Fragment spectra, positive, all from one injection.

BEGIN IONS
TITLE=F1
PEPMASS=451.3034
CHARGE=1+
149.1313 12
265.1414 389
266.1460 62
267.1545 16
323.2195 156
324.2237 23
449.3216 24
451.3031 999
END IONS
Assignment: C24H44NaO6+; most likely C24H44O6 as [M+Na]+. No structure assigned. Confidence 0.94. Observed at 313 s.
Assigned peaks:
  265.1414 C13H22NaO4+
  323.2195 C17H32NaO4+
  451.3031 C24H44NaO6+ precursor

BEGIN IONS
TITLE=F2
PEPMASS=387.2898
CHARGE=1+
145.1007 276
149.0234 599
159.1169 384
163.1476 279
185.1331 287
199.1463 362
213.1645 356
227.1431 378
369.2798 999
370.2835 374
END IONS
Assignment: The ion is C25H39O3+. Likely class: Steroids and steroid derivatives. Confidence 1.00. Observed at 341 s.
Assigned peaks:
  145.1007 C11H13+
  149.0234 C8H5O3+
  159.1169 C12H15+
  163.1476 C12H19+
  185.1331 C14H17+
  213.1645 C16H21+
  227.1431 C16H19O+
  369.2798 C25H37O2+

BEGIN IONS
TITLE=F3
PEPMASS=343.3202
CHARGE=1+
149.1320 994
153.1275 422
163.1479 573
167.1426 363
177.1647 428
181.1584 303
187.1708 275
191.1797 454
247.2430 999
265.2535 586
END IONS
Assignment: C21H43O3+; most likely C21H42O3 as [M+H]+. No structure assigned. Likely class: Fatty Acyls. Confidence 0.99. Observed at 288 s.
Assigned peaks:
  149.1320 C11H17+
  153.1275 C10H17O+
  163.1479 C12H19+
  167.1426 C11H19O+
  177.1647 C13H21+
  181.1584 C12H21O+
  247.2430 C18H31+
  265.2535 C18H33O+

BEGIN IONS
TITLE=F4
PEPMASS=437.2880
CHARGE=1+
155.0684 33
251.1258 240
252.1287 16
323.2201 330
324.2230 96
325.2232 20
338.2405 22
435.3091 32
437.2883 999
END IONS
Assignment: C23H42NaO6+; most likely C23H42O6 as [M+Na]+. No structure assigned. Likely class: Fatty Acyls. Confidence 0.98. Observed at 258 s.
Assigned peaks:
  155.0684 C6H12NaO3+
  251.1258 C12H20NaO4+
  323.2201 C17H32NaO4+
  437.2883 C23H42NaO6+ precursor

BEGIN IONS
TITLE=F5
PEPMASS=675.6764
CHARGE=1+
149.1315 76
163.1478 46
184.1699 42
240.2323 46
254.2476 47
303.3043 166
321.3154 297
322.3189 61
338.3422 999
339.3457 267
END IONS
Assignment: The ion is C44H87N2O2+. Likely class: Fatty Acyls. Confidence 1.00. Observed at 336 s.
Assigned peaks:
  163.1478 C12H19+
  184.1699 C11H22NO+
  240.2323 C15H30NO+
  254.2476 C16H32NO+
  303.3043 C22H39+
  321.3154 C22H41O+
  338.3422 C22H44NO+

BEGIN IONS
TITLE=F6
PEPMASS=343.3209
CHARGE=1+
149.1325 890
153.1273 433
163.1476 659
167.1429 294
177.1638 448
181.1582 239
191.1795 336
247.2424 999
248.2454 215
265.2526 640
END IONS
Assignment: C21H43O3+; most likely C21H42O3 as [M+H]+. No structure assigned. Likely class: Fatty Acyls. Confidence 0.99. Observed at 302 s.
Assigned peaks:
  149.1325 C11H17+
  153.1273 C10H17O+
  163.1476 C12H19+
  167.1429 C11H19O+
  177.1638 C13H21+
  181.1582 C12H21O+
  247.2424 C18H31+
  265.2526 C18H33O+

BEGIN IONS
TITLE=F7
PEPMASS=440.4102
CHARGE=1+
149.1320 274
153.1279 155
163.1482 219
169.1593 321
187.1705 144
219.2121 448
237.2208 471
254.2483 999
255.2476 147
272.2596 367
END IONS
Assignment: C27H54NO3+; most likely C27H53NO3 as [M+H]+. No structure assigned. Confidence 0.98. Observed at 351 s.
Assigned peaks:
  149.1320 C11H17+
  153.1279 C10H17O+
  163.1482 C12H19+
  169.1593 C11H21O+
  237.2208 C16H29O+
  254.2483 C16H32NO+
  272.2596 C16H34NO2+

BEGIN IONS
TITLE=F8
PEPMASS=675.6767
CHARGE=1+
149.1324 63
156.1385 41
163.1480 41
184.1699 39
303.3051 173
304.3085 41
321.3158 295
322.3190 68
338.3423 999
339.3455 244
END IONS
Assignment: The ion is C44H87N2O2+. Likely class: Fatty Acyls. Confidence 1.00. Observed at 347 s.
Assigned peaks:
  149.1324 C11H17+
  156.1385 C9H18NO+
  163.1480 C12H19+
  303.3051 C22H39+
  321.3158 C22H41O+
  338.3423 C22H44NO+

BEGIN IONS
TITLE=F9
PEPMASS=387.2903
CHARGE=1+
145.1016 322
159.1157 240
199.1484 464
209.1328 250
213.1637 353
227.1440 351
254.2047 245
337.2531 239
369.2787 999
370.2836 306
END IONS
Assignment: The ion is C25H39O3+. Likely class: Steroids and steroid derivatives. Confidence 1.00. Observed at 325 s.
Assigned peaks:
  145.1016 C11H13+
  199.1484 C15H19+
  209.1328 C16H17+
  213.1637 C16H21+
  227.1440 C16H19O+
  337.2531 C24H33O+
  369.2787 C25H37O2+

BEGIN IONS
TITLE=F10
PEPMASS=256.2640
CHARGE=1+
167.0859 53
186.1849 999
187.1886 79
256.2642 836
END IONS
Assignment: The ion is C16H34NO+. Confidence 0.99. Observed at 179 s.
Assigned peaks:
  186.1849 C11H24NO+
  256.2642 C16H34NO+ precursor

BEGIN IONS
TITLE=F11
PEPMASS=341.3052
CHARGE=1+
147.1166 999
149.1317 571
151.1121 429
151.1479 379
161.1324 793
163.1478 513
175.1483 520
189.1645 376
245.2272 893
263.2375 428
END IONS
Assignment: C21H41O3+; most likely C21H40O3 as [M+H]+. No structure assigned. Likely class: Fatty Acyls. Confidence 1.00. Observed at 252 s.
Assigned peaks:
  147.1166 C11H15+
  149.1317 C11H17+
  151.1121 C10H15O+
  151.1479 C11H19+
  161.1324 C12H17+
  163.1478 C12H19+
  175.1483 C13H19+
  245.2272 C18H29+
  263.2375 C18H31O+

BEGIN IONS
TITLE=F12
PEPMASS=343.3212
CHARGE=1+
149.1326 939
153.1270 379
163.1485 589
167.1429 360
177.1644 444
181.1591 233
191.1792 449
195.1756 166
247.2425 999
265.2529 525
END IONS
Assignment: C21H43O3+; most likely C21H42O3 as [M+H]+. No structure assigned. Likely class: Fatty Acyls. Confidence 0.99. Observed at 282 s.
Assigned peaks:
  149.1326 C11H17+
  153.1270 C10H17O+
  163.1485 C12H19+
  167.1429 C11H19O+
  177.1644 C13H21+
  181.1591 C12H21O+
  247.2425 C18H31+
  265.2529 C18H33O+

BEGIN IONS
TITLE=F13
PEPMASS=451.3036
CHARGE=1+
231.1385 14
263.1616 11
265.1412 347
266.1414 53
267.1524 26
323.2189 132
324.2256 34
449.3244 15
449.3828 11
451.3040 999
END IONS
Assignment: C24H44NaO6+; most likely C24H44O6 as [M+Na]+. No structure assigned. Confidence 0.93. Observed at 311 s.
Assigned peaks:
  265.1412 C13H22NaO4+
  323.2189 C17H32NaO4+
  451.3040 C24H44NaO6+ precursor

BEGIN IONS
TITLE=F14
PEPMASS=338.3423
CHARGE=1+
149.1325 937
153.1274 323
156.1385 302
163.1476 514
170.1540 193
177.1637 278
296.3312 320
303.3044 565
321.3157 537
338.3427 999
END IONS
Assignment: The ion is C22H44NO+. Confidence 1.00. Observed at 333 s.
Assigned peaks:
  149.1325 C11H17+
  153.1274 C10H17O+
  156.1385 C9H18NO+
  163.1476 C12H19+
  170.1540 C10H20NO+
  177.1637 C13H21+
  296.3312 C20H42N+
  303.3044 C22H39+
  321.3157 C22H41O+
  338.3427 C22H44NO+ precursor

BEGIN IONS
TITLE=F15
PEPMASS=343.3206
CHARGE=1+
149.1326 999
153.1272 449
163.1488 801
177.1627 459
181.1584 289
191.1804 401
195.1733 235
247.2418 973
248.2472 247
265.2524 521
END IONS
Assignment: C21H43O3+; most likely C21H42O3 as [M+H]+. No structure assigned. Likely class: Fatty Acyls. Confidence 0.99. Observed at 285 s.
Assigned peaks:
  149.1326 C11H17+
  153.1272 C10H17O+
  163.1488 C12H19+
  181.1584 C12H21O+
  247.2418 C18H31+
  265.2524 C18H33O+

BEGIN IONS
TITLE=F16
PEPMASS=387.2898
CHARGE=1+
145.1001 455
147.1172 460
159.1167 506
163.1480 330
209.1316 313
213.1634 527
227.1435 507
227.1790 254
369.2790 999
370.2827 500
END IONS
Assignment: [M+H-2H2O]+ of C25H42O5: Cholic Acid, Methyl Ester, COC(=O)CCC(C)C1CCC2C3C(O)CC4CC(O)CCC4(C)C3CC(O)C12C, or an isomer much like it. Likely class: Steroids and steroid derivatives. Confidence 0.92. Observed at 337 s.
Chance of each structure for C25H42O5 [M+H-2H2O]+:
  43% Cholic Acid, Methyl Ester, COC(=O)CCC(C)C1CCC2C3C(O)CC4CC(O)CCC4(C)C3CC(O)C12C
  57% other
Assigned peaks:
  147.1172 C11H15+
  159.1167 C12H15+
  163.1480 C12H19+
  209.1316 C16H17+
  213.1634 C16H21+
  227.1435 C16H19O+
  227.1790 C17H23+
  369.2790 C25H37O2+

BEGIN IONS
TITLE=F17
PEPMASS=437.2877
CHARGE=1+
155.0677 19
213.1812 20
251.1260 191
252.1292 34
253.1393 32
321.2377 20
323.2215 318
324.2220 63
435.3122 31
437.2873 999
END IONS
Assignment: C23H42NaO6+; most likely C23H42O6 as [M+Na]+. No structure assigned. Likely class: Fatty Acyls. Confidence 0.97. Observed at 261 s.
Assigned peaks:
  155.0677 C6H12NaO3+
  251.1260 C12H20NaO4+
  323.2215 C19H31O4+
  437.2873 C23H42NaO6+ precursor

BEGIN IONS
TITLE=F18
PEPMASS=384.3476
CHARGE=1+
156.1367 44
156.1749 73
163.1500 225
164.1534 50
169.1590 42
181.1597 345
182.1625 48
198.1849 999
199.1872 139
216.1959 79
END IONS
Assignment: The ion is C23H46NO3+. This ion alone may not settle the call. Confidence 0.97. Observed at 315 s.
Assigned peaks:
  156.1749 C10H22N+
  169.1590 C11H21O+
  181.1597 C12H21O+
  198.1849 C12H24NO+
  216.1959 C12H26NO2+

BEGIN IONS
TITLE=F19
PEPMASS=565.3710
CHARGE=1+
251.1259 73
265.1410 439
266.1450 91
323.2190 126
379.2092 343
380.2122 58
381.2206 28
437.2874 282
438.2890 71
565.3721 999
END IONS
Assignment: C30H54NaO8+; most likely C30H54O8 as [M+Na]+. No structure assigned. Confidence 0.94. Observed at 350 s.
Assigned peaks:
  251.1259 C12H20NaO4+
  265.1410 C13H22NaO4+
  323.2190 C17H32NaO4+
  379.2092 C19H32NaO6+
  437.2874 C23H42NaO6+
  565.3721 C30H54NaO8+ precursor

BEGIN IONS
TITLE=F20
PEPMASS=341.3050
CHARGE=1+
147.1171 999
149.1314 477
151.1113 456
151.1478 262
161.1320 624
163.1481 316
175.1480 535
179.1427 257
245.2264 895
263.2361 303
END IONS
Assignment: C21H41O3+; most likely C21H40O3 as [M+H]+. No structure assigned. Likely class: Fatty Acyls. Confidence 1.00. Observed at 262 s.
Chance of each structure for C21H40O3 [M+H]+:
  10% 12-propan-2-yloxyoctadec-9-enoic acid, CCCCCCC(CC=CCCCCCCCC(=O)O)OC(C)C
  90% other
Assigned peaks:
  147.1171 C11H15+
  151.1113 C10H15O+
  151.1478 C11H19+
  161.1320 C12H17+
  163.1481 C12H19+
  175.1480 C13H19+
  179.1427 C12H19O+
  245.2264 C18H29+
  263.2361 C18H31O+

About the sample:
Acquired on: maXis
Preparation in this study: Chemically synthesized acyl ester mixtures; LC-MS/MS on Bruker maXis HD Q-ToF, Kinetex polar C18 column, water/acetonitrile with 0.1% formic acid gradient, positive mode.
Run details: material: synthetic acyl ester mixture with fatty acid C11:0; run type: standard; method: LC-MS/MS, maXis Q-ToF, positive mode
Title: Synthetic mixtures of acyl esters
Tags: acyl esters, lipid
